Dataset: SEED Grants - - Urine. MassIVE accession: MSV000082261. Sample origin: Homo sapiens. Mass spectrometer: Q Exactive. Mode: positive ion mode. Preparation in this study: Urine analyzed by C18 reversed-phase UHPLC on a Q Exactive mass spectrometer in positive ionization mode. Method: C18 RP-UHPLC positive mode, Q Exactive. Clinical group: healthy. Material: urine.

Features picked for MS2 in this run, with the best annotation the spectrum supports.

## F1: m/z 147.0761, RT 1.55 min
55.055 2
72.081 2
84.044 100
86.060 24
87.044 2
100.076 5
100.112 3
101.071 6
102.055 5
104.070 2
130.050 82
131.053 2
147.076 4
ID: [M+H]+, C5H10N2O3, N=C(O)CCC(N)C(=O)O, Glutamine [level 2].
Annotated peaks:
84.044 C4H6NO+ (loss of CH5NO2)
101.071 C4H9N2O+ (loss of CH2O2)
102.055 C4H8NO2+ (loss of CH3NO)
130.050 C5H8NO3+ (loss of NH3)
147.076 C5H11N2O3+ precursor

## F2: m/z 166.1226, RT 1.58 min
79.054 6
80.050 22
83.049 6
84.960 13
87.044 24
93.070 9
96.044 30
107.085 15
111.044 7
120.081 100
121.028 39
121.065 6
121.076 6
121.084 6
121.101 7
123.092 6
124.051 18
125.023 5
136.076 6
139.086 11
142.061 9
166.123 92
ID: The ion is C10H16NO+. Estimated probability 0.99.
Annotated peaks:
79.054 C6H7+ (loss of C4H9NO)
80.050 C5H6N+ (loss of C5H10O)
83.049 C5H7O+ (loss of C5H9N)
93.070 C7H9+ (loss of C3H7NO)
96.044 C5H6NO+ (loss of C5H10)
107.085 C8H11+ (loss of C2H5NO)
120.081 C8H10N+ (loss of C2H6O)
121.065 C8H9O+ (loss of C2H7N)
121.101 C9H13+ (loss of CH3NO)
136.076 C8H10NO+ (loss of C2H6)
166.123 C10H16NO+ precursor

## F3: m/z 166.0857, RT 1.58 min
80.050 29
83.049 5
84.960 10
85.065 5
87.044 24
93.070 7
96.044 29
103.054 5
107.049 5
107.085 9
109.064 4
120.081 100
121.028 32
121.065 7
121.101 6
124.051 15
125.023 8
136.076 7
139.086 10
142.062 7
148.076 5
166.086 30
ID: Ion C9H12NO2+, likely [M+H]+ of C9H11NO2; structure open. Estimated probability 1.00.
Annotated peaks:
80.050 C5H6N+ (loss of C4H6O2)
83.049 C5H7O+ (loss of C4H5NO)
85.065 C5H9O+ (loss of C4H3NO)
87.044 C4H7O2+ (loss of C5H5N)
93.070 C7H9+ (loss of C2H3NO2)
96.044 C5H6NO+ (loss of C4H6O)
103.054 C8H7+ (loss of CH5NO2)
107.049 C7H7O+ (loss of C2H5NO)
107.085 C8H11+ (loss of CHNO2)
109.064 C7H9O+ (loss of C2H3NO)
120.081 C8H10N+ (loss of CH2O2)
121.028 C7H5O2+ (loss of C2H7N)
121.065 C8H9O+ (loss of CH3NO)
136.076 C8H10NO+ (loss of CH2O)
148.076 C9H10NO+ (loss of H2O)
166.086 C9H12NO2+ precursor
Chance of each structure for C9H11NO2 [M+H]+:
Phenylalanine, NC(Cc1ccccc1)C(=O)O, p=27%
not listed, p=73%

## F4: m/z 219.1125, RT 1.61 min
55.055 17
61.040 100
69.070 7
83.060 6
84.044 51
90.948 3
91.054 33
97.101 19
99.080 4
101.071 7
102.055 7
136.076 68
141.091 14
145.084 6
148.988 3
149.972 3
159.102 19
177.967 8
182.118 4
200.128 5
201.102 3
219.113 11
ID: Ion C12H15N2O2+, likely [M+H]+ of C12H14N2O2; structure open. Likely class: Benzene and substituted derivatives. Estimated probability 0.83.
Annotated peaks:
55.055 C4H7+ (loss of C8H8N2O2)
69.070 C5H9+ (loss of C7H6N2O2)
83.060 C4H7N2+ (loss of C8H8O2)
84.044 C4H6NO+ (loss of C8H9NO)
91.054 C7H7+ (loss of C5H8N2O2)
99.080 C6H11O+ (loss of C6H4N2O)
101.071 C4H9N2O+ (loss of C8H6O)
102.055 C4H8NO2+ (loss of C8H7N)
136.076 C8H10NO+ (loss of C4H5NO)
141.091 C8H13O2+ (loss of C4H2N2)
219.113 C12H15N2O2+ precursor

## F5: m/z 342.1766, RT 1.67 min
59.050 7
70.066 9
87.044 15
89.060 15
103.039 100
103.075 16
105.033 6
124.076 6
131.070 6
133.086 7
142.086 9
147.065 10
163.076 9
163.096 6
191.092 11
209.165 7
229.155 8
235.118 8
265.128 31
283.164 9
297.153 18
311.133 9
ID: Ion C13H28NO9+, likely [M+NH4]+ of C13H24O9; structure open. Likely class: Carboxylic acids and derivatives. Estimated probability 0.94.
Annotated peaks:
59.050 C3H7O+
87.044 C4H7O2+
89.060 C4H9O2+
103.039 C4H7O3+
103.075 C5H11O2+
105.033 C7H5O+
131.070 C6H11O3+
133.086 C6H13O3+
147.065 C6H11O4+ (loss of C7H17NO5)
163.076 C10H11O2+ (loss of C3H17NO7)
163.096 C7H15O4+ (loss of C6H13NO5)
191.092 C8H15O5+ (loss of C5H13NO4)
235.118 C10H19O6+ (loss of C3H9NO3)
265.128 C11H21O7+ (loss of C2H7NO2)
297.153 C12H25O8+ (loss of CH3NO)
311.133 C12H23O9+ (loss of CH5N)
Chance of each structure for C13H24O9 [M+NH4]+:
COC(=O)COCCOCCOCCOCCOCC(=O)O, p=16%
not listed, p=84%

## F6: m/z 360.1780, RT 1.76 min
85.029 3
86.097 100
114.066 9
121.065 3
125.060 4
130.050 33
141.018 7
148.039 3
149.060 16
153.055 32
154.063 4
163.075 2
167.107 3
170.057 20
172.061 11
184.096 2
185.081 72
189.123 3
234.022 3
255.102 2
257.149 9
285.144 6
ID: Ion C15H26N3O7+, likely [M+H]+ of C15H25N3O7; structure open. Estimated probability 0.93.
Annotated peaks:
86.097 C5H12N+
114.066 C4H8N3O+
130.050 C5H8NO3+
141.018 C6H5O4+
149.060 C9H9O2+
153.055 C8H9O3+
170.057 C8H10O4+•
172.061 C7H10NO4+ (loss of C8H16N2O3)
185.081 C9H13O4+ (loss of C6H13N3O3)
257.149 C12H21N2O4+ (loss of C3H5NO3)
285.144 C13H21N2O5+ (loss of C2H5NO2)
Chance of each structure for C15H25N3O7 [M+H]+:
CC(=O)NC(CCC(=O)NC(CC(C)C)C(=O)NCC(=O)O)C(=O)O (in silico), p=12%
not listed, p=88%

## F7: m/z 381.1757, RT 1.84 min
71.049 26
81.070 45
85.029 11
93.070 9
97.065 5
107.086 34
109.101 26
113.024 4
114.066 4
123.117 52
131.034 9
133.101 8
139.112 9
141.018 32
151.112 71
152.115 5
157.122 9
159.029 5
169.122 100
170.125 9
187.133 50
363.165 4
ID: Ion C16H29O10+, likely [M+H]+ of C16H28O10; structure open. Estimated probability 0.88.
Annotated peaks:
71.049 C4H7O+
81.070 C6H9+
85.029 C4H5O2+
93.070 C7H9+
97.065 C6H9O+
107.086 C8H11+
109.101 C8H13+
123.117 C9H15+
131.034 C5H7O4+
133.101 C10H13+
139.112 C9H15O+
141.018 C6H5O4+
151.112 C10H15O+
157.122 C9H17O2+
159.029 C6H7O5+
169.122 C10H17O2+
187.133 C10H19O3+ (loss of C6H10O7)
363.165 C16H27O9+ (loss of H2O)

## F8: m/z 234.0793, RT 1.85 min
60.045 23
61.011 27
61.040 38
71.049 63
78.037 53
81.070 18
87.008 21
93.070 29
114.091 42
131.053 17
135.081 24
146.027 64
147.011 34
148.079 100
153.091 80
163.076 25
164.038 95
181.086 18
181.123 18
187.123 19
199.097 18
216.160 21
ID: The ion is C9H16NO4S+. Estimated probability 0.99.
Annotated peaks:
60.045 C2H6NO+ (loss of C7H10O3S)
61.011 C2H5S+ (loss of C7H11NO4)
71.049 C4H7O+ (loss of C5H9NO3S)
78.037 C2H8NS+ (loss of C7H8O4)
81.070 C6H9+ (loss of C3H7NO4S)
87.008 C3H3O3+ (loss of C6H13NOS)
93.070 C7H9+ (loss of C2H7NO4S)
114.091 C6H12NO+ (loss of C3H4O3S)
131.053 C6H11OS+ (loss of C3H5NO3)
135.081 C9H11O+ (loss of H5NO3S)
146.027 C5H8NO2S+ (loss of C4H8O2)
147.011 C5H7O3S+ (loss of C4H9NO)
148.079 C6H14NOS+ (loss of C3H2O3)
153.091 C9H13O2+ (loss of H3NO2S)
164.038 C5H10NO3S+ (loss of C4H6O)
